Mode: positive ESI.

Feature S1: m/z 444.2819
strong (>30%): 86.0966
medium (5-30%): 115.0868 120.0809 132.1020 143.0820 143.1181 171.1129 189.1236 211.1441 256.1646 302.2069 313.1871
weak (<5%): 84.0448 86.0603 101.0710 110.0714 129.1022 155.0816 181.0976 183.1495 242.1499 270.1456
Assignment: Ion C20H38N5O6+, likely [M+H]+ of C20H37N5O6; structure open. Likely class: Polypeptides. Confidence 0.99. tR 2.3 min.
Peak formulas, by exact mass: 86.0966: C5H12N+; 101.0710: C4H9N2O+; 110.0714: C5H8N3+; 115.0868: C5H11N2O+; 120.0809: C8H10N+; 129.1022: C6H13N2O+; 132.1020: C6H14NO2+; 143.0820: C6H11N2O2+; 143.1181: C7H15N2O+; 171.1129: C8H15N2O2+; 189.1236: C8H17N2O3+; 211.1441: C11H19N2O2+; 256.1646: C12H22N3O3+; 302.2069: C14H28N3O4+; 313.1871: C14H25N4O4+

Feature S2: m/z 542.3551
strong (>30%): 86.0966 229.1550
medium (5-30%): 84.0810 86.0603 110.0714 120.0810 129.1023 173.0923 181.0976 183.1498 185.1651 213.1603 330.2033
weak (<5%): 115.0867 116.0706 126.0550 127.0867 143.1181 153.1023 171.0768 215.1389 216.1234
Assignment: Ion C26H48N5O7+, likely [M+H]+ of C26H47N5O7; structure open. Likely class: Polypeptides. Confidence 0.99. tR 2.4 min.
Peak formulas, by exact mass: 84.0810: C5H10N+; 86.0603: C4H8NO+; 86.0966: C5H12N+; 110.0714: C5H8N3+; 115.0867: C5H11N2O+; 116.0706: C5H10NO2+; 120.0810: C8H10N+; 126.0550: C6H8NO2+; 127.0867: C6H11N2O+; 129.1023: C6H13N2O+; 143.1181: C7H15N2O+; 153.1023: C8H13N2O+; 171.0768: C7H11N2O3+; 173.0923: C7H13N2O3+; 181.0976: C9H13N2O2+; 183.1498: C10H19N2O+; 185.1651: C10H21N2O+; 213.1603: C11H21N2O2+; 215.1389: C10H19N2O3+; 229.1550: C11H21N2O3+; 330.2033: C15H28N3O5+

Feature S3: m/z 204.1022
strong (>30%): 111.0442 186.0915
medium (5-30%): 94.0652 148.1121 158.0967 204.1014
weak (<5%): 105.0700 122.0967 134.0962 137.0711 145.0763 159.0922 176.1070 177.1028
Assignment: Ion C12H14NO2+, likely [M+H]+ of C12H13NO2; structure open. Confidence 0.86. tR 2.5 min.
Peak formulas, by exact mass: 94.0652: C6H8N+; 111.0442: C6H7O2+; 134.0962: C9H12N+; 148.1121: C10H14N+; 158.0967: C11H12N+; 186.0915: C12H12NO+; 204.1014: precursor
Ranked candidates for C12H13NO2 [M+H]+: [5-(anilinomethyl)furan-2-yl]methanol, OCc1ccc(CNc2ccccc2)o1 0.13; 3-[(phenylamino)methylidene]pentane-2,4-dione, CC(=O)C(=CNc1ccccc1)C(C)=O 0.10; other 0.77

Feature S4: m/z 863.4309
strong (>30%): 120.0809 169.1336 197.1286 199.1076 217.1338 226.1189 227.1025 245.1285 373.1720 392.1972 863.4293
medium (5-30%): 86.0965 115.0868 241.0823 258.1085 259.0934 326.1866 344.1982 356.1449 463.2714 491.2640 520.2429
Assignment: Ion C43H59N8O11+, likely [M+H]+ of C43H58N8O11; structure open. Likely class: Peptidomimetics. Confidence 0.97. tR 2.6 min.
Peak formulas, by exact mass: 86.0965: C5H12N+; 115.0868: C5H11N2O+; 120.0809: C8H10N+; 169.1336: C9H17N2O+; 197.1286: C10H17N2O2+; 199.1076: C9H15N2O3+; 217.1338: C13H17N2O+; 226.1189: C10H16N3O3+; 227.1025: C10H15N2O4+; 245.1285: C14H17N2O2+; 326.1866: C19H24N3O2+; 344.1982: C19H26N3O3+; 863.4293: precursor

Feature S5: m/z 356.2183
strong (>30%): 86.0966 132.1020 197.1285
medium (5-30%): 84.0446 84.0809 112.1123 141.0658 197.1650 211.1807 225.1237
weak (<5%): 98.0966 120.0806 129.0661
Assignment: Composition C17H30N3O5+; not identified further. Confidence 1.00. tR 2.6 min.
Peak formulas, by exact mass: 84.0446: C4H6NO+; 84.0809: C5H10N+; 86.0966: C5H12N+; 98.0966: C6H12N+; 112.1123: C7H14N+; 129.0661: C5H9N2O2+; 132.1020: C6H14NO2+; 141.0658: C6H9N2O2+; 197.1285: C10H17N2O2+; 197.1650: C11H21N2O+; 211.1807: C12H23N2O+; 225.1237: C11H17N2O3+

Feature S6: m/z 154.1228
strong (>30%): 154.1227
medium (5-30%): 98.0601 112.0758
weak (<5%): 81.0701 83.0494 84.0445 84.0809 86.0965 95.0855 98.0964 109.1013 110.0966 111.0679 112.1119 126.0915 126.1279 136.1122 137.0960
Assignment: Composition C9H16NO+; not identified further. Confidence 1.00. tR 2.6 min.
Peak formulas, by exact mass: 81.0701: C6H9+; 83.0494: C5H7O+; 84.0445: C4H6NO+; 84.0809: C5H10N+; 86.0965: C5H12N+; 95.0855: C7H11+; 98.0601: C5H8NO+; 98.0964: C6H12N+; 109.1013: C8H13+; 112.0758: C6H10NO+; 112.1119: C7H14N+; 126.0915: C7H12NO+; 126.1279: C8H16N+; 136.1122: C9H14N+; 137.0960: C9H13O+; 154.1227: precursor

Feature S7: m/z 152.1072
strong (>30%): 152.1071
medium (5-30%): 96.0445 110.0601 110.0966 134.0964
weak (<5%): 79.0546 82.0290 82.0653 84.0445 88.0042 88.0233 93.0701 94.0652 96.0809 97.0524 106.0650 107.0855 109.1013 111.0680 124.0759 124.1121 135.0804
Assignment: Composition C9H14NO+; not identified further. Confidence 0.99. tR 2.7 min.
Peak formulas, by exact mass: 79.0546: C6H7+; 82.0290: C4H4NO+; 82.0653: C5H8N+; 84.0445: C4H6NO+; 93.0701: C7H9+; 94.0652: C6H8N+; 96.0445: C5H6NO+; 96.0809: C6H10N+; 106.0650: C7H8N+; 107.0855: C8H11+; 109.1013: C8H13+; 110.0601: C6H8NO+; 110.0966: C7H12N+; 124.0759: C7H10NO+; 124.1121: C8H14N+; 134.0964: C9H12N+; 135.0804: C9H11O+; 152.1071: precursor

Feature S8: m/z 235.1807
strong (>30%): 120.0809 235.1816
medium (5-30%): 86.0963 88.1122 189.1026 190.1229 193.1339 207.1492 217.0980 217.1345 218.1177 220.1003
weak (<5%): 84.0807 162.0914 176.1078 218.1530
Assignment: Ion C14H23N2O+, likely [M+H]+ of C14H22N2O; structure open. Confidence 0.96. tR 2.7 min.
Peak formulas, by exact mass: 86.0963: C5H12N+; 88.1122: C5H14N+; 120.0809: C8H10N+; 176.1078: C11H14NO+; 190.1229: C12H16NO+; 193.1339: C11H17N2O+; 207.1492: C12H19N2O+; 235.1816: precursor

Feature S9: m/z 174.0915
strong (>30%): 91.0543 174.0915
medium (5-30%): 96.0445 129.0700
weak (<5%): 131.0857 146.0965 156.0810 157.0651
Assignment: Ion C11H12NO+, likely [M+H]+ of C11H11NO; structure open. Confidence 0.93. tR 2.7 min.
Peak formulas, by exact mass: 91.0543: C7H7+; 96.0445: C5H6NO+; 129.0700: C10H9+; 131.0857: C10H11+; 146.0965: C10H12N+; 157.0651: C11H9O+; 174.0915: precursor

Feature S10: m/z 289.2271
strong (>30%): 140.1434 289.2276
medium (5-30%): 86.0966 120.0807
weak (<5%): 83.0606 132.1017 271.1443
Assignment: C18H28N2O, seen as [M+H]+; assigned to Bupivacaine, CCCCN1CCCCC1C(=O)Nc1c(C)cccc1C. Likely class: Carboxylic acids and derivatives. Confidence 0.97. tR 2.7 min.
Peak formulas, by exact mass: 86.0966: C5H12N+; 120.0807: C8H10N+ from *Nc1c(C)cccc1C; 140.1434: C9H18N+ from *C1CCCCN1CCCC; 289.2276: precursor
Ranked candidates for C18H28N2O [M+H]+: Bupivacaine, CCCCN1CCCCC1C(=O)Nc1c(C)cccc1C 0.97; other 0.03

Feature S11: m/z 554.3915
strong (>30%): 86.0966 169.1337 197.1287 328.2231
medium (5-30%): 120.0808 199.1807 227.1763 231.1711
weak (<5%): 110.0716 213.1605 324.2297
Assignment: Ion C28H52N5O6+, likely [M+H]+ of C28H51N5O6; structure open. Likely class: Polypeptides. Confidence 0.99. tR 2.8 min.
Peak formulas, by exact mass: 86.0966: C5H12N+; 120.0808: C8H10N+; 169.1337: C9H17N2O+; 197.1287: C10H17N2O2+; 199.1807: C11H23N2O+; 213.1605: C11H21N2O2+; 227.1763: C12H23N2O2+; 231.1711: C11H23N2O3+; 328.2231: C16H30N3O4+

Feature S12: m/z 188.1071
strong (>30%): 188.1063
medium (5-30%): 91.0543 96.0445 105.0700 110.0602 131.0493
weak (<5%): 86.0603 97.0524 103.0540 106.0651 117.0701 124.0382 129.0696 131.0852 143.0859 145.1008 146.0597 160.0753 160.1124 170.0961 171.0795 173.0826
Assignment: Composition C12H14NO+; not identified further. Confidence 0.99. tR 3.0 min.
Peak formulas, by exact mass: 91.0543: C7H7+; 96.0445: C5H6NO+; 103.0540: C8H7+; 105.0700: C8H9+; 110.0602: C6H8NO+; 117.0701: C9H9+; 129.0696: C10H9+; 131.0493: C9H7O+; 143.0859: C11H11+; 145.1008: C11H13+; 146.0597: C9H8NO+; 160.0753: C10H10NO+; 160.1124: C11H14N+; 170.0961: C12H12N+; 171.0795: C12H11O+; 188.1063: precursor

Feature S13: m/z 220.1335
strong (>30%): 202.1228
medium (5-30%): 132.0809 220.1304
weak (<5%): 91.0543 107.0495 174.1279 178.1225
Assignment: Ion C13H18NO2+, likely [M+H]+ of C13H17NO2; structure open. Confidence 0.95. tR 3.0 min.
Peak formulas, by exact mass: 132.0809: C9H10N+; 174.1279: C12H16N+; 202.1228: C13H16NO+
Ranked candidates for C13H17NO2 [M+H]+: N-[4-(2-methylpropyl)phenyl]-2-oxopropanamide, CC(=O)C(=O)Nc1ccc(CC(C)C)cc1 0.14; other 0.86

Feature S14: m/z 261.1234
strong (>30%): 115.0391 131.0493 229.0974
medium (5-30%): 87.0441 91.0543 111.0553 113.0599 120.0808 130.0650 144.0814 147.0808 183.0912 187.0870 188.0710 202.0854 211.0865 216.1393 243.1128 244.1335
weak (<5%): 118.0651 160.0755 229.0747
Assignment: Composition C14H17N2O3+; not identified further. Confidence 1.00. tR 3.1 min.
Peak formulas, by exact mass: 87.0441: C4H7O2+; 91.0543: C7H7+; 111.0553: C5H7N2O+; 113.0599: C6H9O2+; 115.0391: C5H7O3+; 120.0808: C8H10N+; 130.0650: C9H8N+; 131.0493: C9H7O+; 144.0814: C10H10N+; 147.0808: C10H11O+; 183.0912: C12H11N2+; 187.0870: C11H11N2O+; 188.0710: C11H10NO2+; 202.0854: C12H12NO2+; 211.0865: C13H11N2O+; 229.0974: C13H13N2O2+; 243.1128: C14H15N2O2+

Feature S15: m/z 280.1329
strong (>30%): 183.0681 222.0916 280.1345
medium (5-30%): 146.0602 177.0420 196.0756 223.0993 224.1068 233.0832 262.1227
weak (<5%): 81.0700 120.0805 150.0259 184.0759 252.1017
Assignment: Composition C18H18NO2+; not identified further. Confidence 0.97. tR 3.2 min.
Peak formulas, by exact mass: 120.0805: C8H10N+; 146.0602: C9H8NO+; 183.0681: C12H9NO+•; 184.0759: C12H10NO+; 196.0756: C13H10NO+; 222.0916: C15H12NO+; 223.0993: C15H13NO+•; 224.1068: C15H14NO+; 233.0832: C16H11NO+•; 252.1017: C16H14NO2+; 262.1227: C18H16NO+; 280.1345: precursor

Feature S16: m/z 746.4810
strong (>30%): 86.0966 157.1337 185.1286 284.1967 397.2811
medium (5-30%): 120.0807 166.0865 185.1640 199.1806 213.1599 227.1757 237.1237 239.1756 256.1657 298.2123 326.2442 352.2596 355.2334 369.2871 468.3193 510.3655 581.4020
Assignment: Ion C38H64N7O8+, likely [M+H]+ of C38H63N7O8; structure open. Likely class: Polypeptides. Confidence 0.99. tR 3.3 min.
Peak formulas, by exact mass: 86.0966: C5H12N+; 120.0807: C8H10N+; 157.1337: C8H17N2O+; 166.0865: C9H12NO2+; 185.1286: C9H17N2O2+; 199.1806: C11H23N2O+; 213.1599: C11H21N2O2+; 227.1757: C12H23N2O2+; 237.1237: C12H17N2O3+; 239.1756: C13H23N2O2+; 256.1657: C12H22N3O3+; 284.1967: C14H26N3O3+; 298.2123: C15H28N3O3+; 326.2442: C17H32N3O3+; 352.2596: C19H34N3O3+; 369.2871: C19H37N4O3+; 468.3193: C23H42N5O5+; 510.3655: C26H48N5O5+

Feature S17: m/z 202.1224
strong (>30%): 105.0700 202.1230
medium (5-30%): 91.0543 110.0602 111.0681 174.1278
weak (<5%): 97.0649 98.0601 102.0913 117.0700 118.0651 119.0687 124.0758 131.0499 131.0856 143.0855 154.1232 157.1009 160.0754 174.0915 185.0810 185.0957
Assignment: Composition C13H16NO+; not identified further. Confidence 0.98. tR 3.3 min.
Peak formulas, by exact mass: 91.0543: C7H7+; 97.0649: C6H9O+; 98.0601: C5H8NO+; 102.0913: C5H12NO+; 105.0700: C8H9+; 110.0602: C6H8NO+; 117.0700: C9H9+; 118.0651: C8H8N+; 124.0758: C7H10NO+; 131.0499: C9H7O+; 131.0856: C10H11+; 143.0855: C11H11+; 157.1009: C12H13+; 160.0754: C10H10NO+; 174.0915: C11H12NO+; 174.1278: C12H16N+; 185.0957: C13H13O+; 202.1230: precursor

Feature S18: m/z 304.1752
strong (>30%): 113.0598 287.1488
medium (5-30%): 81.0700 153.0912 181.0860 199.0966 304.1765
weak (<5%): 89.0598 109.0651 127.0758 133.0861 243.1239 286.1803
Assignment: Best ion formula, uncertain: C14H26NO6+. Confidence 0.62. tR 3.3 min.
Peak formulas, by exact mass: 81.0700: C6H9+; 89.0598: C4H9O2+; 109.0651: C7H9O+; 113.0598: C6H9O2+; 127.0758: C7H11O2+; 153.0912: C9H13O2+; 199.0966: C10H15O4+; 243.1239: C12H19O5+; 287.1488: C14H23O6+; 304.1765: precursor

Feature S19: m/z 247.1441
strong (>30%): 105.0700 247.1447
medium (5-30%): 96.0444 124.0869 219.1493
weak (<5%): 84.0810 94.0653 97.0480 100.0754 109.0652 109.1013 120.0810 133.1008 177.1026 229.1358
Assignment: Composition C14H19N2O2+; not identified further. Confidence 0.99. tR 3.3 min.
Peak formulas, by exact mass: 96.0444: C5H6NO+; 105.0700: C8H9+; 219.1493: C13H19N2O+; 247.1447: precursor

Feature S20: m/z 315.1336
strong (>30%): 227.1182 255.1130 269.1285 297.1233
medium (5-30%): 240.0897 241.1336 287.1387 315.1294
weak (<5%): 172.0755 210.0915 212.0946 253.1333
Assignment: Ion C17H19N2O4+, likely [M+H]+ of C17H18N2O4; structure open. Confidence 0.99. tR 3.4 min.
Peak formulas, by exact mass: 227.1182: C14H15N2O+; 240.0897: C14H12N2O2+•; 241.1336: C15H17N2O+; 253.1333: C16H17N2O+; 255.1130: C15H15N2O2+; 269.1285: C16H17N2O2+; 287.1387: C16H19N2O3+; 297.1233: C17H17N2O3+

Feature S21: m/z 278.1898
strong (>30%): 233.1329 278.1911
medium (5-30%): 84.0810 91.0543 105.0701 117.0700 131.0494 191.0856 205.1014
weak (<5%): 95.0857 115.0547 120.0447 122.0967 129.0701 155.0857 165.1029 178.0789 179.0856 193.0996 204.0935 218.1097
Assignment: Amitriptyline, C20H23N, [M+H]+, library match (level 2). SMILES CN(C)CCC=C1c2ccccc2CCc2ccccc21. tR 3.5 min.
Peak formulas, by exact mass: 84.0810: C5H10N+; 91.0543: C7H7+ benzyl/tropylium; 105.0701: C8H9+; 117.0700: C9H9+; 129.0701: C10H9+; 155.0857: C12H11+; 179.0856: C14H11+; 191.0856: C15H11+; 205.1014: C16H13+ from *C=C1c2ccccc2CCc2ccccc21; 218.1097: C17H14+•; 233.1329: C18H17+; 278.1911: precursor

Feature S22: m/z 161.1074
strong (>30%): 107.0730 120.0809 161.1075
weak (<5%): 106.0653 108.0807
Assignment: Composition C10H13N2+; not identified further. Likely class: Organonitrogen compounds. Confidence 1.00. tR 3.5 min.
Peak formulas, by exact mass: 106.0653: C7H8N+; 107.0730: C7H9N+•; 120.0809: C8H10N+; 161.1075: precursor

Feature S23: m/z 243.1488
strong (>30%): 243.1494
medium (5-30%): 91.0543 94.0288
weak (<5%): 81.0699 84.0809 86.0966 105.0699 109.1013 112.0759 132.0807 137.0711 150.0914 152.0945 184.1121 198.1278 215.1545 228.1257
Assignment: Ion C15H19N2O+, likely [M+H]+ of C15H18N2O; structure open. Confidence 0.95. tR 3.5 min.
Peak formulas, by exact mass: 81.0699: C6H9+; 84.0809: C5H10N+; 86.0966: C5H12N+; 91.0543: C7H7+; 94.0288: C5H4NO+; 105.0699: C8H9+; 109.1013: C8H13+; 112.0759: C6H10NO+; 132.0807: C9H10N+; 137.0711: C7H9N2O+; 150.0914: C9H12NO+; 152.0945: C8H12N2O+•; 184.1121: C13H14N+; 198.1278: C14H16N+; 215.1545: C14H19N2+; 228.1257: C14H16N2O+•; 243.1494: precursor
Ranked candidates for C15H18N2O [M+H]+: CC(C)C=C1N=C(CCc2ccccc2)NC1=O (in silico) 0.13; other 0.87

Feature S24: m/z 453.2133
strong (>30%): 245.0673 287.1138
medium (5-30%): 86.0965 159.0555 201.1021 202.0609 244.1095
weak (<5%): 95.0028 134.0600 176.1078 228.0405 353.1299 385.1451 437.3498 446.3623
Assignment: Ion C24H29N4O5+, likely [M+H]+ of C24H28N4O5; structure open. Confidence 0.97. tR 3.8 min.
Peak formulas, by exact mass: 86.0965: C5H12N+; 134.0600: C8H8NO+; 159.0555: C9H7N2O+; 201.1021: C12H13N2O+; 202.0609: C10H8N3O2+; 228.0405: C11H6N3O3+; 245.0673: C11H9N4O3+; 287.1138: C14H15N4O3+

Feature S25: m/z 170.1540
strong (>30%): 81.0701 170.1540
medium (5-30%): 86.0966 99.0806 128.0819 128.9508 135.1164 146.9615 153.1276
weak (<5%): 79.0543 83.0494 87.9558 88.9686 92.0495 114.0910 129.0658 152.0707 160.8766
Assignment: Composition C10H20NO+; not identified further. Confidence 0.99. tR 3.8 min.
Peak formulas, by exact mass: 81.0701: C6H9+; 86.0966: C5H12N+; 99.0806: C6H11O+; 135.1164: C10H15+; 153.1276: C10H17O+; 170.1540: precursor

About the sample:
Sample origin: Homo sapiens
Mass spectrometer: Q Exactive
Study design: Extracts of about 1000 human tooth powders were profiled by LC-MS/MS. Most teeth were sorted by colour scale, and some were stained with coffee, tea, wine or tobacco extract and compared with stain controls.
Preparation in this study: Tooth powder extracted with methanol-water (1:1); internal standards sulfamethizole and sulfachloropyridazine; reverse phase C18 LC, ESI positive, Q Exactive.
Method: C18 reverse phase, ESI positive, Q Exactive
Extract: methanol-water (1:1)
Material: tooth powder
Clinical group: no disease reported
Data set: phase2 1000 teeth
